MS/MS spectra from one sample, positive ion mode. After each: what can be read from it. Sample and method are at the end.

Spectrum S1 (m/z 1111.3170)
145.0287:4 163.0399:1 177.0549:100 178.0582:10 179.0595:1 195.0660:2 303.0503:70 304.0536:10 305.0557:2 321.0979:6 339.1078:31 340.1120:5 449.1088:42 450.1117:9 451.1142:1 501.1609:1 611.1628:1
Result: Composition C49H59O29+; not identified further. Class: Flavonoids. It comes off at 219 s.
Fragment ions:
  m/z 177.0549 C10H9O3+
  m/z 303.0503 C15H11O7+
  m/z 321.0979 C16H17O7+
  m/z 339.1078 C16H19O8+
  m/z 449.1088 C21H21O11+

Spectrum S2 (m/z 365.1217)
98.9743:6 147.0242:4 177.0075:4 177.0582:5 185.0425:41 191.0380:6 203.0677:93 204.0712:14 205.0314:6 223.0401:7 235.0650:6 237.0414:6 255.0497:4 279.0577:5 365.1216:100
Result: Composition C16H22NaO8+; not identified further. It comes off at 221 s.
Fragment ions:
  m/z 185.0425 C6H10NaO5+
  m/z 203.0677 C10H12NaO3+
  m/z 205.0314 C5H10NaO7+
  m/z 255.0497 C11H11O7+
  m/z 365.1216 precursor

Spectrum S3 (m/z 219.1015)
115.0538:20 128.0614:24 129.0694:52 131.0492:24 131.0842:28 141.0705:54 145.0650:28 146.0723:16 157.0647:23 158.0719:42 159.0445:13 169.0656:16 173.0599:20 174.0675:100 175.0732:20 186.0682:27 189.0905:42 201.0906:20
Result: Composition C13H15O3+; not identified further. It comes off at 227 s.
Fragment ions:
  m/z 115.0538 C9H7+
  m/z 128.0614 C10H8+•
  m/z 129.0694 C10H9+ (loss of C3H6O3)
  m/z 131.0492 C9H7O+ (loss of C4H8O2)
  m/z 141.0705 C11H9+ (loss of C2H6O3)
  m/z 145.0650 C10H9O+ (loss of C3H6O2)
  m/z 146.0723 C10H10O+•
  m/z 157.0647 C11H9O+ (loss of C2H6O2)
  m/z 158.0719 C11H10O+•
  m/z 159.0445 C10H7O2+ (loss of C3H8O)
  m/z 169.0656 C12H9O+ (loss of CH6O2)
  m/z 173.0599 C11H9O2+ (loss of C2H6O)
  m/z 174.0675 C11H10O2+•
  m/z 186.0682 C12H10O2+•
  m/z 189.0905 C12H13O2+ (loss of CH2O)
  m/z 201.0906 C13H13O2+ (loss of H2O)

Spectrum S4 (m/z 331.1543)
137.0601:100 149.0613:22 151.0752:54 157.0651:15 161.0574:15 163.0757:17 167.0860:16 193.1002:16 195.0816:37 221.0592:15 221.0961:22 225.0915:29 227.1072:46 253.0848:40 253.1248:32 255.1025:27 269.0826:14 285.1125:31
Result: Composition C19H23O5+; not identified further. It comes off at 228 s.
Fragment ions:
  m/z 137.0601 C8H9O2+
  m/z 151.0752 C9H11O2+
  m/z 157.0651 C11H9O+
  m/z 163.0757 C10H11O2+
  m/z 167.0860 C13H11+
  m/z 195.0816 C14H11O+
  m/z 221.0961 C16H13O+
  m/z 225.0915 C15H13O2+
  m/z 227.1072 C15H15O2+
  m/z 255.1025 C16H15O3+ (loss of C3H8O2)
  m/z 285.1125 C17H17O4+ (loss of C2H6O)

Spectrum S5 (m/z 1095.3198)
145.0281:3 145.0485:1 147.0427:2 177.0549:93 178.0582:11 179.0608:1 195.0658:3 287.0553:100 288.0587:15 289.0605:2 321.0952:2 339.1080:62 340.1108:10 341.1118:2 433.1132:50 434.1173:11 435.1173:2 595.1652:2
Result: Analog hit: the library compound | CC1OC(OC2C(Oc3c(-c4ccc(O)cc4)oc4cc(OC5OC(CO)C(O)C(OC6OC(CO)C(O)C(O)C6O)C5OC(=O)C=Cc5ccc(O)cc5)cc(O)c4c3=O)OC(CO)C(O)C2O)C(O)C(O)C1O | [M+H]+ | delta +30.0106 | +CH2O. That gives C49H58O28 ([M+H]+). The scaffold is a hypothesis. It comes off at 230 s.
Fragment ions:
  m/z 177.0549 C10H9O3+
  m/z 195.0658 C10H11O4+
  m/z 287.0553 C15H11O6+
  m/z 339.1080 C16H19O8+

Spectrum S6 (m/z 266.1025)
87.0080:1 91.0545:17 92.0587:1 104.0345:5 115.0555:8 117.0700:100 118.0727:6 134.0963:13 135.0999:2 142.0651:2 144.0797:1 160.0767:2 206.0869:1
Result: Best ion formula, uncertain: C13H16NO5+. It comes off at 236 s.
Fragment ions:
  m/z 91.0545 C7H7+
  m/z 104.0345 C3H6NO3+
  m/z 117.0700 C9H9+
  m/z 134.0963 C9H12N+

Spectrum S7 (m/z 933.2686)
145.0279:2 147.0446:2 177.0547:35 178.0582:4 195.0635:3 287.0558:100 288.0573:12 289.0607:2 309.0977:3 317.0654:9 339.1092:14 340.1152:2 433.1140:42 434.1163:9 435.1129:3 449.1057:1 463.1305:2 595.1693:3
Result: Composition C43H49O23+; not identified further. Class: Flavonoids. It comes off at 247 s.
Fragment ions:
  m/z 177.0547 C10H9O3+
  m/z 287.0558 C15H11O6+
  m/z 317.0654 C16H13O7+
  m/z 433.1140 C21H21O10+

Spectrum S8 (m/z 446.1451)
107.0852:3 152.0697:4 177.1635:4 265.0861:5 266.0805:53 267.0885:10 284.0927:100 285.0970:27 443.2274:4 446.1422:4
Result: Formula only (level 4): ion C22H24NO9+; adduct uncertain. It comes off at 256 s.
Fragment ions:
  m/z 265.0861 C17H13O3+
  m/z 266.0805 C16H12NO3+
  m/z 267.0885 C16H13NO3+•
  m/z 284.0927 C16H14NO4+
  m/z 446.1422 precursor

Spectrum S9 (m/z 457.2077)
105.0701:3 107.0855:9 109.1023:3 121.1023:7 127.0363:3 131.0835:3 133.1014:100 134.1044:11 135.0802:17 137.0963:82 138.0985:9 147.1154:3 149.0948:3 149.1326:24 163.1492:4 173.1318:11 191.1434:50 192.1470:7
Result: Composition C22H33O10+; not identified further. Class: Fatty Acyls. It comes off at 261 s.
Fragment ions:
  m/z 107.0855 C8H11+
  m/z 133.1014 C10H13+
  m/z 135.0802 C9H11O+
  m/z 137.0963 C9H13O+
  m/z 149.1326 C11H17+
  m/z 173.1318 C13H17+
  m/z 191.1434 C13H19O+

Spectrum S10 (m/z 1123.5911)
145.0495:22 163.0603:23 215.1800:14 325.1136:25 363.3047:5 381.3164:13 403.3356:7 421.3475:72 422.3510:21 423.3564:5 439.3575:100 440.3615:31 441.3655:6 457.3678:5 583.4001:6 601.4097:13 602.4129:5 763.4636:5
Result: Likely formula C54H90O24 ([M+H]+, ion C54H91O24+). Class: Prenol lipids. It comes off at 266 s.
Fragment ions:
  m/z 145.0495 C6H9O4+
  m/z 163.0603 C6H11O5+
  m/z 215.1800 C16H23+
  m/z 325.1136 C12H21O10+
  m/z 363.3047 C27H39+
  m/z 381.3164 C27H41O+
  m/z 403.3356 C30H43+
  m/z 421.3475 C30H45O+
  m/z 439.3575 C30H47O2+
  m/z 457.3678 C30H49O3+
  m/z 763.4636 C42H67O12+

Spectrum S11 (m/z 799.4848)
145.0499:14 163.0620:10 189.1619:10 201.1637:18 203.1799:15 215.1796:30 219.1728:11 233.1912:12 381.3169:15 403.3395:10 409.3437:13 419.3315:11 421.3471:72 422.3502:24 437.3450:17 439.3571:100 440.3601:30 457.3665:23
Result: Likely formula C42H70O14 ([M+H]+, ion C42H71O14+). It comes off at 274 s.
Fragment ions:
  m/z 145.0499 C6H9O4+
  m/z 201.1637 C15H21+
  m/z 203.1799 C15H23+
  m/z 215.1796 C16H23+
  m/z 233.1912 C16H25O+
  m/z 381.3169 C27H41O+
  m/z 419.3315 C30H43O+
  m/z 421.3471 C30H45O+
  m/z 439.3571 C30H47O2+
  m/z 457.3665 C30H49O3+

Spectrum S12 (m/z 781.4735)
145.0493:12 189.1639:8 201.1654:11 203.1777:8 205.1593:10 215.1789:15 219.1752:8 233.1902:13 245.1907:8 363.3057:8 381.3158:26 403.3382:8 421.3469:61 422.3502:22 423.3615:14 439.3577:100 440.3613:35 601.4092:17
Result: Composition C42H69O13+; not identified further. Class: Prenol lipids. It comes off at 283 s.
Fragment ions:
  m/z 145.0493 C6H9O4+
  m/z 189.1639 C14H21+
  m/z 205.1593 C14H21O+
  m/z 215.1789 C16H23+
  m/z 219.1752 C15H23O+
  m/z 233.1902 C16H25O+
  m/z 245.1907 C17H25O+
  m/z 363.3057 C27H39+
  m/z 381.3158 C27H41O+
  m/z 421.3469 C30H45O+
  m/z 423.3615 C30H47O+
  m/z 439.3577 C30H47O2+
  m/z 601.4092 C36H57O7+

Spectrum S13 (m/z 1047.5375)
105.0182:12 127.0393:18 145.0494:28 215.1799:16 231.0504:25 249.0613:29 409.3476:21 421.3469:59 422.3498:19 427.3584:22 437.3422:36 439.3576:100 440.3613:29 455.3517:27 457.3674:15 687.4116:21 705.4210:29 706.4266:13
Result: Likely formula C51H82O22 ([M+H]+, ion C51H83O22+). It comes off at 287 s.
Fragment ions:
  m/z 105.0182 C3H5O4+
  m/z 127.0393 C6H7O3+
  m/z 145.0494 C6H9O4+
  m/z 215.1799 C16H23+
  m/z 231.0504 C9H11O7+
  m/z 249.0613 C9H13O8+
  m/z 409.3476 C29H45O+
  m/z 421.3469 C30H45O+
  m/z 427.3584 C29H47O2+
  m/z 437.3422 C30H45O2+
  m/z 439.3576 C30H47O2+
  m/z 455.3517 C30H47O3+
  m/z 457.3674 C30H49O3+
  m/z 687.4116 C39H59O10+
  m/z 705.4210 C39H61O11+

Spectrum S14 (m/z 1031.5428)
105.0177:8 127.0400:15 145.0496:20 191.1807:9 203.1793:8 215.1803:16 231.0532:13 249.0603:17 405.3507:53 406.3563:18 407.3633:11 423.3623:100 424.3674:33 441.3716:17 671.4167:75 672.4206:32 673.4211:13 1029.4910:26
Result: Likely formula C51H82O21 ([M+H]+, ion C51H83O21+). It comes off at 291 s.
Fragment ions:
  m/z 105.0177 C3H5O4+
  m/z 127.0400 C6H7O3+
  m/z 145.0496 C6H9O4+
  m/z 203.1793 C15H23+
  m/z 215.1803 C16H23+
  m/z 249.0603 C9H13O8+
  m/z 405.3507 C30H45+
  m/z 423.3623 C30H47O+
  m/z 441.3716 C30H49O2+
  m/z 671.4167 C39H59O9+

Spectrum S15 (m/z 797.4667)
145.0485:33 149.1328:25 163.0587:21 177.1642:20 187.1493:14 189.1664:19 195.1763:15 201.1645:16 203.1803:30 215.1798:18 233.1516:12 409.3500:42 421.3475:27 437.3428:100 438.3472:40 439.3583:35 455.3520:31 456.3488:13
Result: Likely formula C42H68O14 ([M+H]+, ion C42H69O14+). Class: Prenol lipids. It comes off at 293 s.
Fragment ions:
  m/z 149.1328 C11H17+
  m/z 177.1642 C13H21+
  m/z 187.1493 C14H19+
  m/z 201.1645 C15H21+
  m/z 203.1803 C15H23+
  m/z 215.1798 C16H23+
  m/z 421.3475 C30H45O+
  m/z 437.3428 C30H45O2+
  m/z 439.3583 C30H47O2+
  m/z 455.3520 C30H47O3+

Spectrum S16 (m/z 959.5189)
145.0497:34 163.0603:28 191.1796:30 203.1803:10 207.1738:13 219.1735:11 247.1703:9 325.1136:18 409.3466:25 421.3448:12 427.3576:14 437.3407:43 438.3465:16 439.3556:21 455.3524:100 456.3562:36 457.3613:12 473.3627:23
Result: [M+H]+ of C48H78O19: 3-Glu(1-2)Glu-28-Glu Hederagenin (NMR), CC1(C)CCC2(C(=O)OC3OC(CO)C(O)C(O)C3O)CCC3(C)C(=CCC4C5(C)CCC(OC6OC(CO)C(O)C(O)C6OC6OC(CO)C(O)C(O)C6O)C(C)(CO)C5CCC43C)C2C1, or an isomer much like it. Class: Prenol lipids. It comes off at 298 s.
Fragment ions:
  m/z 145.0497 C6H9O4+
  m/z 163.0603 C6H11O5+
  m/z 191.1796 C14H23+
  m/z 203.1803 C15H23+
  m/z 207.1738 C14H23O+
  m/z 247.1703 C16H23O2+
  m/z 325.1136 C12H21O10+
  m/z 409.3466 C29H45O+
  m/z 427.3576 C29H47O2+
  m/z 437.3407 C30H45O2+
  m/z 455.3524 C30H47O3+
  m/z 473.3627 C30H49O4+

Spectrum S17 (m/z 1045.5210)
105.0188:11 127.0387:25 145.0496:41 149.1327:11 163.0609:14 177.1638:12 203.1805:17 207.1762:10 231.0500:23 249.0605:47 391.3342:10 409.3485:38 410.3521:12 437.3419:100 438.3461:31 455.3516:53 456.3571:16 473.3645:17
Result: Likely formula C51H80O22 ([M+H]+, ion C51H81O22+). Class: Prenol lipids. It comes off at 300 s.
Fragment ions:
  m/z 105.0188 C3H5O4+
  m/z 127.0387 C6H7O3+
  m/z 145.0496 C6H9O4+
  m/z 149.1327 C11H17+
  m/z 163.0609 C6H11O5+
  m/z 177.1638 C13H21+
  m/z 203.1805 C15H23+
  m/z 231.0500 C9H11O7+
  m/z 249.0605 C9H13O8+
  m/z 437.3419 C30H45O2+
  m/z 455.3516 C30H47O3+
  m/z 473.3645 C30H49O4+

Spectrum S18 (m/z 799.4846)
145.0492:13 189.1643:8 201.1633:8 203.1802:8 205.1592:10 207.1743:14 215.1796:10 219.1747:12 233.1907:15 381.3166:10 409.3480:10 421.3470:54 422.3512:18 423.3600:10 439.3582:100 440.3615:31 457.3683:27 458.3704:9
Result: Likely formula C42H70O14 ([M+H]+, ion C42H71O14+). It comes off at 324 s.
Fragment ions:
  m/z 145.0492 C6H9O4+
  m/z 189.1643 C14H21+
  m/z 201.1633 C15H21+
  m/z 203.1802 C15H23+
  m/z 205.1592 C14H21O+
  m/z 207.1743 C14H23O+
  m/z 215.1796 C16H23+
  m/z 219.1747 C15H23O+
  m/z 233.1907 C16H25O+
  m/z 381.3166 C27H41O+
  m/z 409.3480 C29H45O+
  m/z 421.3470 C30H45O+
  m/z 439.3582 C30H47O2+
  m/z 457.3683 C30H49O3+

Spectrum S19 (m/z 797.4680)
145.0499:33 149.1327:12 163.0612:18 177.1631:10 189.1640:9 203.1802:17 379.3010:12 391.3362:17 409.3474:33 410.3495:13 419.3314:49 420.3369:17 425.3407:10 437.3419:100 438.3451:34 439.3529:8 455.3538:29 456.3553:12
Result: Likely formula C42H68O14 ([M+H]+, ion C42H69O14+). Class: Prenol lipids. It comes off at 332 s.
Fragment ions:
  m/z 145.0499 C6H9O4+
  m/z 149.1327 C11H17+
  m/z 163.0612 C6H11O5+
  m/z 177.1631 C13H21+
  m/z 189.1640 C14H21+
  m/z 203.1802 C15H23+
  m/z 379.3010 C27H39O+
  m/z 391.3362 C29H43+
  m/z 409.3474 C29H45O+
  m/z 419.3314 C30H43O+
  m/z 425.3407 C29H45O2+
  m/z 437.3419 C30H45O2+
  m/z 455.3538 C30H47O3+

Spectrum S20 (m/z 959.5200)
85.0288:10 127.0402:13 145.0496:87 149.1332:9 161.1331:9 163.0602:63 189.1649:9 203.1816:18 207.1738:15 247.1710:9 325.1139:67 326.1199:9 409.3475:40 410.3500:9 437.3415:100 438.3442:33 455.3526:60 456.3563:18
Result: [M+H]+ of C48H78O19: 3-Glu(1-2)Glu-28-Glu Hederagenin (NMR), CC1(C)CCC2(C(=O)OC3OC(CO)C(O)C(O)C3O)CCC3(C)C(=CCC4C5(C)CCC(OC6OC(CO)C(O)C(O)C6OC6OC(CO)C(O)C(O)C6O)C(C)(CO)C5CCC43C)C2C1, or an isomer much like it. Class: Prenol lipids. It comes off at 338 s.
Fragment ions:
  m/z 85.0288 C4H5O2+
  m/z 145.0496 C6H9O4+
  m/z 149.1332 C11H17+
  m/z 161.1331 C12H17+
  m/z 163.0602 C6H11O5+
  m/z 189.1649 C14H21+
  m/z 207.1738 C14H23O+
  m/z 325.1139 C12H21O10+
  m/z 409.3475 C29H45O+
  m/z 437.3415 C30H45O2+
  m/z 455.3526 C30H47O3+

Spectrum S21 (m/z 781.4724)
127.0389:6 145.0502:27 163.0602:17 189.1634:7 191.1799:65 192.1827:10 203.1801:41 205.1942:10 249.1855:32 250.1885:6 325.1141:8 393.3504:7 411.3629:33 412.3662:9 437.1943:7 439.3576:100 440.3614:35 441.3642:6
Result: Likely formula C42H68O13 ([M+H]+, ion C42H69O13+). It comes off at 379 s.
Fragment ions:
  m/z 127.0389 C6H7O3+
  m/z 145.0502 C6H9O4+
  m/z 163.0602 C6H11O5+
  m/z 189.1634 C14H21+
  m/z 191.1799 C14H23+
  m/z 203.1801 C15H23+
  m/z 249.1855 C16H25O2+
  m/z 325.1141 C12H21O10+
  m/z 411.3629 C29H47O+
  m/z 439.3576 C30H47O2+

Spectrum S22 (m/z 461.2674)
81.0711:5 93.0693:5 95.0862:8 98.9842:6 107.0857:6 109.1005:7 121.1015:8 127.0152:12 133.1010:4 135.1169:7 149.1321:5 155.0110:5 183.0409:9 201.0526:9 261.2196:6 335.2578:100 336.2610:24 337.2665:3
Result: Likely formula C23H41O7P ([M+H]+, ion C23H42O7P+). Class: Glycerophospholipids. It comes off at 426 s.
Candidates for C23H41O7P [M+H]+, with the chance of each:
  CCC=CCC=CCC=CCCCCCCCC(=O)OCC(O)COP(=O)(O)OCC (44%)
  CCC=CCC=CCC=CCCCCCCCC(=O)OC(CO)COP(=O)(O)OCC (in silico) (4%)
  something else (52%)
Fragment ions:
  m/z 93.0693 C7H9+
  m/z 95.0862 C7H11+
  m/z 98.9842 H4O4P+
  m/z 107.0857 C8H11+
  m/z 109.1005 C8H13+
  m/z 121.1015 C9H13+
  m/z 127.0152 C2H8O4P+
  m/z 133.1010 C10H13+
  m/z 135.1169 C10H15+
  m/z 149.1321 C11H17+
  m/z 155.0110 C3H8O5P+
  m/z 183.0409 C5H12O5P+
  m/z 201.0526 C5H14O6P+
  m/z 335.2578 C21H35O3+

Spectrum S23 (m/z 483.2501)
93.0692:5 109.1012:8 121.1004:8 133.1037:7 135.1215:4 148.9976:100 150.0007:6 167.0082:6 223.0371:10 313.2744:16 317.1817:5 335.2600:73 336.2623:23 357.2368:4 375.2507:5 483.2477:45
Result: Likely formula C23H41O7P ([M+Na]+, ion C23H41NaO7P+). It comes off at 427 s.
Candidates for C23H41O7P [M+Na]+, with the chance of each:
  CCC=CCC=CCC=CCCCCCCCC(=O)OCC(O)COP(=O)(O)OCC (43%)
  CCC=CCC=CCC=CCCCCCCCC(=O)OC(CO)COP(=O)(O)OCC (in silico) (3%)
  something else (54%)
Fragment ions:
  m/z 93.0692 C7H9+
  m/z 109.1012 C8H13+
  m/z 121.1004 C9H13+
  m/z 148.9976 C2H7NaO4P+
  m/z 167.0082 C2H9NaO5P+
  m/z 313.2744 C19H37O3+
  m/z 375.2507 C21H36NaO4+
  m/z 483.2477 precursor

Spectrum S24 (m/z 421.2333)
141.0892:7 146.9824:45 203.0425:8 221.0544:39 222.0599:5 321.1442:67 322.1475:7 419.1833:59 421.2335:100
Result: Likely formula C18H39O7P ([M+Na]+, ion C18H39NaO7P+). Class: Organic phosphoric acids and derivatives. It comes off at 441 s.
Candidates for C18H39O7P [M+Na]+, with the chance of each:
  Tri(butoxyethyl)phosphate, CCCCOCCOP(=O)(OCCOCCCC)OCCOCCCC (17%)
  something else (83%)
Fragment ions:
  m/z 141.0892 C6H14NaO2+
  m/z 146.9824 C2H5NaO4P+
  m/z 221.0544 C6H15NaO5P+
  m/z 321.1442 C12H27NaO6P+
  m/z 421.2335 precursor

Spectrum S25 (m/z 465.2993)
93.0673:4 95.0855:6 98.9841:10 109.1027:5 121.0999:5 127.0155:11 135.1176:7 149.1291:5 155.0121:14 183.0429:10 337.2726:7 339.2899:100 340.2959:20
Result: Likely formula C23H45O7P ([M+H]+, ion C23H46O7P+). Class: Glycerophospholipids. It comes off at 482 s.
Candidates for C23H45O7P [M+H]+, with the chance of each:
  CCCCCCCCC=CCCCCCCCC(=O)OCC(O)COP(=O)(O)OCC (48%)
  CCCCCCCCC=CCCCCCCCC(=O)OCC(O)COP(=O)(OC)OC (19%)
  something else (33%)
Fragment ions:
  m/z 95.0855 C7H11+
  m/z 98.9841 H4O4P+
  m/z 127.0155 C2H8O4P+
  m/z 135.1176 C10H15+
  m/z 339.2899 C21H39O3+

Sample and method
Source given for the study: food metagenome
Instrument: maXis
Method: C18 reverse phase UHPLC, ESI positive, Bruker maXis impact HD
Material: Watercress_raw
Extract: ethanol-water (19:1)
Setting: solid material, frozen
Food category: food_source_plant
Data set: GFOP - Food - Beverage - Data set 1
Accession: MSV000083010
